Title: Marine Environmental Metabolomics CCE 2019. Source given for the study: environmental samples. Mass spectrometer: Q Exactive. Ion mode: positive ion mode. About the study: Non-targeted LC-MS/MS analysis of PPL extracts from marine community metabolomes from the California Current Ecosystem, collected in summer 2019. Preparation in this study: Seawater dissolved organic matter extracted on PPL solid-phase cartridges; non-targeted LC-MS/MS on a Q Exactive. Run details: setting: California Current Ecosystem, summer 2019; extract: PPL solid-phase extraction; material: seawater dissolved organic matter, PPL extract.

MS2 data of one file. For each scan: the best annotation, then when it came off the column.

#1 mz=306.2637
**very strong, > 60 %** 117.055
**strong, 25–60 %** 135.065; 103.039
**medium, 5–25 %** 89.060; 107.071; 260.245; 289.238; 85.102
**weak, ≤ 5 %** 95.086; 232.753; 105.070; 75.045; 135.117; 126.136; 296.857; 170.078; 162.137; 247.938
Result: Likely formula C16H32O4 ([M+NH4]+, ion C16H36NO4+). RT 11.0 min.
Fragment ions: 85.102 C6H13+ | 95.086 C7H11+ | 103.039 C4H7O3+ | 107.071 C4H11O3+ (C12H25NO lost) | 117.055 C5H9O3+ (C11H27NO lost) | 135.065 C5H11O4+ (C11H25N lost) | 289.238 C16H33O4+ (NH3 lost)

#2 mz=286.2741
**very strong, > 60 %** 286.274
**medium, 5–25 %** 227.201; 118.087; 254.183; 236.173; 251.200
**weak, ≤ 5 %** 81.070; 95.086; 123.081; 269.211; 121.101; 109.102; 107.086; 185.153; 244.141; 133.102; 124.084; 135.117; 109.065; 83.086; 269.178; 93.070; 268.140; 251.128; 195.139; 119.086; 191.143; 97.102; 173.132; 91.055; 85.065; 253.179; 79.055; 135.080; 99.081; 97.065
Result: Ion formula C17H36NO2+; adduct and structure open. RT 9.9 min.
Fragment ions: 79.055 C6H7+ | 81.070 C6H9+ | 83.086 C6H11+ | 85.065 C5H9O+ | 91.055 C7H7+ (C10H29NO2 lost) | 93.070 C7H9+ (C10H27NO2 lost) | 95.086 C7H11+ (C10H25NO2 lost) | 97.065 C6H9O+ (C11H27NO lost) | 97.102 C7H13+ (C10H23NO2 lost) | 99.081 C6H11O+ (C11H25NO lost) | 107.086 C8H11+ (C9H25NO2 lost) | 109.065 C7H9O+ (C10H27NO lost) | 109.102 C8H13+ (C9H23NO2 lost) | 118.087 C5H12NO2+ (C12H24 lost) | 119.086 C9H11+ (C8H25NO2 lost) | 121.101 C9H13+ (C8H23NO2 lost) | 123.081 C8H11O+ (C9H25NO lost) | 133.102 C10H13+ (C7H23NO2 lost) | 135.117 C10H15+ (C7H21NO2 lost) | 227.201 C14H27O2+ (C3H9N lost) | 286.274 C17H36NO2+ precursor

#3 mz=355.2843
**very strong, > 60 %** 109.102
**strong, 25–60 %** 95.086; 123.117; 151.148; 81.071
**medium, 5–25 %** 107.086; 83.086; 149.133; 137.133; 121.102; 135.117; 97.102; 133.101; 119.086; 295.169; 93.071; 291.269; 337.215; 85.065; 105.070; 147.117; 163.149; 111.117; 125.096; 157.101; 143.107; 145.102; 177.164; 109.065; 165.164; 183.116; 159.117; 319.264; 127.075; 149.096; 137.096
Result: Ion formula C21H39O4+; adduct and structure open. RT 10.4 min.
Fragment ions: 81.071 C6H9+ | 83.086 C6H11+ | 85.065 C5H9O+ | 93.071 C7H9+ | 95.086 C7H11+ | 97.102 C7H13+ | 105.070 C8H9+ | 107.086 C8H11+ | 109.065 C7H9O+ | 109.102 C8H13+ | 111.117 C8H15+ | 119.086 C9H11+ | 121.102 C9H13+ | 123.117 C9H15+ | 125.096 C8H13O+ | 127.075 C7H11O2+ | 133.101 C10H13+ | 135.117 C10H15+ | 137.096 C9H13O+ | 137.133 C10H17+ | 143.107 C8H15O2+ | 145.102 C11H13+ | 147.117 C11H15+ | 149.096 C10H13O+ | 149.133 C11H17+ | 151.148 C11H19+ | 157.101 C12H13+ (C9H26O4 lost) | 159.117 C12H15+ (C9H24O4 lost) | 163.149 C12H19+ (C9H20O4 lost) | 165.164 C12H21+ (C9H18O4 lost) | 177.164 C13H21+ (C8H18O4 lost) | 291.269 C20H35O+ (CH2O2 + H2O lost) | 319.264 C21H35O2+ (2 H2O lost)

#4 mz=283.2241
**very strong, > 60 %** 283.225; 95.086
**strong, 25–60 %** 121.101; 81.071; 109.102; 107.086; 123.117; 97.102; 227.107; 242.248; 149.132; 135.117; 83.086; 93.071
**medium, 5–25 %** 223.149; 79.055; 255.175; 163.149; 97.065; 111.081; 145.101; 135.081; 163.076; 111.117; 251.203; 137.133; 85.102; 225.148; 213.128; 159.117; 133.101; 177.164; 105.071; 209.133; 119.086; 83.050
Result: Likely formula C15H32O3 ([M+Na]+, ion C15H32NaO3+). This ion alone may not settle the call. RT 10.7 min.
Fragment ions: 79.055 C6H7+ | 81.071 C6H9+ | 83.050 C5H7O+ | 83.086 C6H11+ | 85.102 C6H13+ (C9H19NaO3 lost) | 93.071 C7H9+ (C8H23NaO3 lost) | 95.086 C7H11+ (C8H21NaO3 lost) | 97.065 C6H9O+ (C9H23NaO2 lost) | 97.102 C7H13+ (C8H19NaO3 lost) | 107.086 C8H11+ (C7H21NaO3 lost) | 109.102 C8H13+ (C7H19NaO3 lost) | 111.081 C7H11O+ (C8H21NaO2 lost) | 111.117 C8H15+ (C7H17NaO3 lost) | 121.101 C9H13+ (C6H19NaO3 lost) | 123.117 C9H15+ (C6H17NaO3 lost) | 135.117 C10H15+ (C5H17NaO3 lost) | 137.133 C10H17+ (C5H15NaO3 lost) | 149.132 C11H17+ (C4H15NaO3 lost) | 163.149 C12H19+ (C3H13NaO3 lost) | 177.164 C13H21+ (C2H11NaO3 lost) | 283.225 C15H32NaO3+ precursor

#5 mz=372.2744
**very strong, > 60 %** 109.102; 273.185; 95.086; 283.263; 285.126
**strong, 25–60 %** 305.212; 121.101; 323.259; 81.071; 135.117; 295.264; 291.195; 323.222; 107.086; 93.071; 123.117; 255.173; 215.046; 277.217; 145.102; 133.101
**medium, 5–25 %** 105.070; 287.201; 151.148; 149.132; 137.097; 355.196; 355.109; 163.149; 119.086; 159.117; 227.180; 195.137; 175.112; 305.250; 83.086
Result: Likely formula C20H34O5 ([M+NH4]+, ion C20H38NO5+). RT 10.6 min.
Fragment ions: 81.071 C6H9+ | 83.086 C6H11+ | 93.071 C7H9+ | 95.086 C7H11+ | 105.070 C8H9+ | 107.086 C8H11+ | 109.102 C8H13+ | 119.086 C9H11+ | 121.101 C9H13+ | 123.117 C9H15+ | 133.101 C10H13+ | 135.117 C10H15+ | 137.097 C9H13O+ | 145.102 C11H13+ | 149.132 C11H17+ | 151.148 C11H19+ | 159.117 C12H15+ | 163.149 C12H19+ | 175.112 C12H15O+ (C8H23NO4 lost) | 227.180 C17H23+ (C3H15NO5 lost) | 277.217 C18H29O2+ (C2H9NO3 lost) | 287.201 C19H27O2+ (CH11NO3 lost) | 295.264 C19H35O2+ (CH3NO3 lost) | 305.212 C19H29O3+ (CH9NO2 lost)
